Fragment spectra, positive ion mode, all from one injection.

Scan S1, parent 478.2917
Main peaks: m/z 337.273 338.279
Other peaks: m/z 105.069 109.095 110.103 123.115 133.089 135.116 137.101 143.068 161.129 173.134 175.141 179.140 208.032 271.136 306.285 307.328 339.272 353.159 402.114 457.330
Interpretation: lysophosphatidylethanolamine; LPE 18:2; C23H44NO7P; [M+H]+. Observed at 5.7 min.
Peak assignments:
105.069 = C8H9+
135.116 = C10H15+
173.134 = C13H17+
337.273 = C21H37O3+ loss of C2H8NO4P

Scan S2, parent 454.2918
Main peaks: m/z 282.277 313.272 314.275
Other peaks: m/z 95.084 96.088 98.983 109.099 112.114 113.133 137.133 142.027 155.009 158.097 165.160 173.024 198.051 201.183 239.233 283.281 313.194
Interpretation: lysophosphatidylethanolamine; LPE 16:0; C21H44NO7P; [M+H]+. Observed at 6.0 min.
Peak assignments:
113.133 = C8H17+
282.277 = C18H36NO+ loss of C3H9O6P
313.272 = C19H37O3+ loss of C2H8NO4P

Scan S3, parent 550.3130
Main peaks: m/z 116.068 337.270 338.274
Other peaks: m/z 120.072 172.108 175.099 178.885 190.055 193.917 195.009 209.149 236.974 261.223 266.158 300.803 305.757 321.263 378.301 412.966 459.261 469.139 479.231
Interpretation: Not annotated. Observed at 6.0 min.

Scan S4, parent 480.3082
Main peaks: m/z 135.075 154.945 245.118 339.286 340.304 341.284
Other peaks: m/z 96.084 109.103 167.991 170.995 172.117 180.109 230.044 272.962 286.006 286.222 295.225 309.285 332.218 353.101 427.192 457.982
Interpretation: LPE 18:1, C23H46NO7P, [M+H]+; lysophosphatidylethanolamine by its class-specific fragments. Observed at 6.2 min.
Peak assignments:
245.118 = C15H17O3+

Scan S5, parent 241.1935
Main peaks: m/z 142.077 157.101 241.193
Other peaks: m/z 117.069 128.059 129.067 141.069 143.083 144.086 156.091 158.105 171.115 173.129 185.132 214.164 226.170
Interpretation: The ion is C18H25+. Observed at 6.7 min.
Peak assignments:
142.077 = C11H10+•
157.101 = C12H13+ loss of C6H12
185.132 = C14H17+ loss of C4H8
241.193 = precursor

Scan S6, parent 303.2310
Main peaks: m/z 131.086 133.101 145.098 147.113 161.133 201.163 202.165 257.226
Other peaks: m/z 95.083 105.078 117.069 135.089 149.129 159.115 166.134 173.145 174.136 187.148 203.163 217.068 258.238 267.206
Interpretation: The ion is C20H31O2+. Likely class: Prenol lipids. Observed at 7.1 min.
Peak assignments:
117.069 = C9H9+ loss of C11H22O2
131.086 = C10H11+ loss of C10H20O2
133.101 = C10H13+ loss of C10H18O2
161.133 = C12H17+ loss of C8H14O2
187.148 = C14H19+ loss of C6H12O2
201.163 = C15H21+ loss of C5H10O2
257.226 = C19H29+ loss of CH2O2

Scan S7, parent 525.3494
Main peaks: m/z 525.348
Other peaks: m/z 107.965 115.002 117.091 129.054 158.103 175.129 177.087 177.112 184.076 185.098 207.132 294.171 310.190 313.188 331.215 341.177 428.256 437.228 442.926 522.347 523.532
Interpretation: Unknown. Observed at 7.1 min.

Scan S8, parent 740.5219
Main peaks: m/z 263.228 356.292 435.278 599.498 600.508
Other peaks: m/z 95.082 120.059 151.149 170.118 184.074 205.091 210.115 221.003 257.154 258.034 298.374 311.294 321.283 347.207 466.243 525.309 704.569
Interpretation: The ion is C41H75NO8P+. Likely class: Glycerophospholipids. Observed at 7.2 min.
Peak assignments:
151.149 = C11H19+
170.118 = C9H16NO2+
184.074 = C5H15NO4P+
257.154 = C17H21O2+
311.294 = C20H39O2+
600.508 = C35H71NO4P+ loss of C6H4O4

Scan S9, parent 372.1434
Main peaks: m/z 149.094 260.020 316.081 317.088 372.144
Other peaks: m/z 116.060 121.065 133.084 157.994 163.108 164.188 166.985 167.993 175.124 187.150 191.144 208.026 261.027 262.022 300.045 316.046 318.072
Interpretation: Ion C21H26NOS2+, likely [M+H]+ of C21H25NOS2; structure open. Observed at 7.8 min.
Peak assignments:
121.065 = C8H9O+
167.993 = C7H6NS2+
260.020 = C13H10NOS2+ loss of C8H16
261.027 = C13H11NOS2+•
316.081 = C17H18NOS2+ loss of C4H8
372.144 = precursor
Structure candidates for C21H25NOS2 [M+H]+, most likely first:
CC(C)(C)c1cc(Sc2nc3ccccc3s2)cc(C(C)(C)C)c1O (in silico), p=10%
CC(C)(C)c1cc(Sc2nc3ccccc3s2)c(O)c(C(C)(C)C)c1 (in silico), p=6%
none of these, p=84%

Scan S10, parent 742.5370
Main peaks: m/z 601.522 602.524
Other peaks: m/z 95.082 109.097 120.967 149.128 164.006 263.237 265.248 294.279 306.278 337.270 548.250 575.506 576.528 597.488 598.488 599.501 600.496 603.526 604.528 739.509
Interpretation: [M+H]+ of PE 36:3, C41H76NO8P (rule-based lipid annotation). Only the total of carbons and double bonds is known. Observed at 8.1 min.
Peak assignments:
263.237 = C18H31O+
294.279 = C19H36NO+
306.278 = C20H36NO+
575.506 = C37H67O4+ loss of C4H10NO4P
599.501 = C39H67O4+ loss of C2H10NO4P
601.522 = C39H69O4+ loss of C2H8NO4P

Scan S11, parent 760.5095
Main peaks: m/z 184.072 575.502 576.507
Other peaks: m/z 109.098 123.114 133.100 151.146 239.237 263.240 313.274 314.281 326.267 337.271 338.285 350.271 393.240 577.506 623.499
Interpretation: Lipid: PS 34:2 (C40H74NO10P, [M+H]+). Observed at 8.3 min.
Peak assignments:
239.237 = C16H31O+
313.274 = C19H37O3+
337.271 = C21H37O3+
350.271 = C21H36NO3+
575.502 = C37H67O4+ loss of C3H8NO6P

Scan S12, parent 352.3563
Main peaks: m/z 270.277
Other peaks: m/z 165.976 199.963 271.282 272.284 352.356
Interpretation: Ion C23H46NO+, likely [M+H]+ of C23H45NO; structure open. Observed at 8.5 min.
Peak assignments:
270.277 = C17H36NO+ loss of C6H10
352.356 = precursor
Structure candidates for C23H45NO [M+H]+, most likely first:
N-cyclohexylheptadecanamide, CCCCCCCCCCCCCCCCC(=O)NC1CCCCC1, p=25%
CCCCCCCCCCCCCCCC(=O)N(C)C1CCCCC1 (in silico), p=4%
none of these, p=71%

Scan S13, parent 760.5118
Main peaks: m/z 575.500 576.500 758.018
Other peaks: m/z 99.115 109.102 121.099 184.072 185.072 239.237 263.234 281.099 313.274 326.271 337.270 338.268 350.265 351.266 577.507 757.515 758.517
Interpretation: Level 3: PS 34:2 | C40H74NO10P | [M+H]+. Only the total of carbons and double bonds is known. Observed at 8.7 min.
Peak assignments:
109.102 = C8H13+
239.237 = C16H31O+
313.274 = C19H37O3+
576.500 = C36H66NO4+ loss of C4H9O6P

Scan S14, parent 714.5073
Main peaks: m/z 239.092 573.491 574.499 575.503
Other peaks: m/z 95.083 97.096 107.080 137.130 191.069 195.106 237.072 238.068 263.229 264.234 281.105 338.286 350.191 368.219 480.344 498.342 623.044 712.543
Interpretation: Level 3: PE 34:3 | C39H72NO8P | [M+H]+. Only the total of carbons and double bonds is known. Observed at 9.3 min.
Peak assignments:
195.106 = C14H13N+•
239.092 = C12H15O5+
264.234 = C17H30NO+
281.105 = C17H15NO3+•
338.286 = C24H36N+
368.219 = C16H35NO6P+
480.344 = C24H51NO6P+
573.491 = C37H65O4+ loss of C2H8NO4P
574.499 = C33H69NO4P+ loss of C6H4O4
575.503 = C37H67O4+ loss of C2H6NO4P

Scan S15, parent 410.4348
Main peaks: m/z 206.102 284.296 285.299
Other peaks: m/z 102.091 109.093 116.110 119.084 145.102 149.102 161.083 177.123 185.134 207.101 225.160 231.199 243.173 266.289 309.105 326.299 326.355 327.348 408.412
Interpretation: Ion C27H56NO+, likely [M+H]+ of C27H55NO; structure open. Likely class: Fatty Acyls. Observed at 9.6 min.
Peak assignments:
102.091 = C5H12NO+
284.296 = C18H38NO+ loss of C9H18
Structure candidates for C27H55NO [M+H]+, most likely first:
N-nonyloctadecanamide, CCCCCCCCCCCCCCCCCC(=O)NCCCCCCCCC, p=38%
N-(7-methyloctyl)octadecanamide, CCCCCCCCCCCCCCCCCC(=O)NCCCCCCC(C)C, p=17%
none of these, p=45%

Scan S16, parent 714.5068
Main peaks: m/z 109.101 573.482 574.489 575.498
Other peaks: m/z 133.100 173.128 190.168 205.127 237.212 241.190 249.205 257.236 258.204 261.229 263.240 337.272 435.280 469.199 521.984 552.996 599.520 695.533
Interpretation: Lipid: PE 34:3 (C39H72NO8P, [M+H]+). Observed at 9.7 min.
Peak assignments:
109.101 = C8H13+
133.100 = C10H13+
249.205 = C13H29O4+
337.272 = C21H37O3+
599.520 = C36H72O4P+ loss of C3HNO4

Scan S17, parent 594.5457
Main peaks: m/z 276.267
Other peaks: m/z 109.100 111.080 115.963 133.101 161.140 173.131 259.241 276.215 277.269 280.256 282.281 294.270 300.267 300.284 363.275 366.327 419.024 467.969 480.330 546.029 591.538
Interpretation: The ion is C37H72NO4+. Observed at 10.0 min.
Peak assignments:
111.080 = C7H11O+
133.101 = C10H13+
259.241 = C19H31+
276.267 = C19H34N+
282.281 = C18H36NO+

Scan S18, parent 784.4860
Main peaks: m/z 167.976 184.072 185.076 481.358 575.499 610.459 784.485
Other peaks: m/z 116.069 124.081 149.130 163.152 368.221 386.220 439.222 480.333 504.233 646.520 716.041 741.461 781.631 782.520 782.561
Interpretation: Formula only (level 4): ion C45H71NO8P+; adduct uncertain. Observed at 10.3 min.
Peak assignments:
646.520 = C43H68NO3+ loss of C2H3O5P
784.485 = precursor

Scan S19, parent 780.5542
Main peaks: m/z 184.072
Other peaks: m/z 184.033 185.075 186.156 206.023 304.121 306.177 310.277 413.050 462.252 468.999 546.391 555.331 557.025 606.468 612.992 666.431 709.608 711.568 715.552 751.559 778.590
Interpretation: Level 3: PC 36:5 | C44H78NO8P | [M+H]+. Only the total of carbons and double bonds is known. Observed at 11.1 min.
Peak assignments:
184.072 = C5H15NO4P+
310.277 = C19H36NO2+
546.391 = C29H57NO6P+
606.468 = C36H65NO4P+ loss of C8H14O4

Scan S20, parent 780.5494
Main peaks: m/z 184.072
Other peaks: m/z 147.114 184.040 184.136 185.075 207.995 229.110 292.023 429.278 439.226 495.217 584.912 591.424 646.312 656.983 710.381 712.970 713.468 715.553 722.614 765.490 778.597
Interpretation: Level 3: PC 36:5 | C44H78NO8P | [M+H]+. Observed at 11.7 min.
Peak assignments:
184.040 = C11H6NO2+
229.110 = C14H15NO2+•
439.226 = C23H36O6P+

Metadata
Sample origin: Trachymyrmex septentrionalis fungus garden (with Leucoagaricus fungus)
Mass spectrometer: maXis
Study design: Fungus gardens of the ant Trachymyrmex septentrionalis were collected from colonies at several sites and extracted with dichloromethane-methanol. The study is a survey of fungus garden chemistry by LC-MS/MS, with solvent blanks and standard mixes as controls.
This injection: latitude and longitude as deposited: 33.08 N, 81.77 W; setting: Georgia (colony collection site); health: healthy; material: fungus garden; extract: dichloromethane-methanol 2:1; method: UPLC C18 reversed phase, maXis Q-TOF, ESI positive
Data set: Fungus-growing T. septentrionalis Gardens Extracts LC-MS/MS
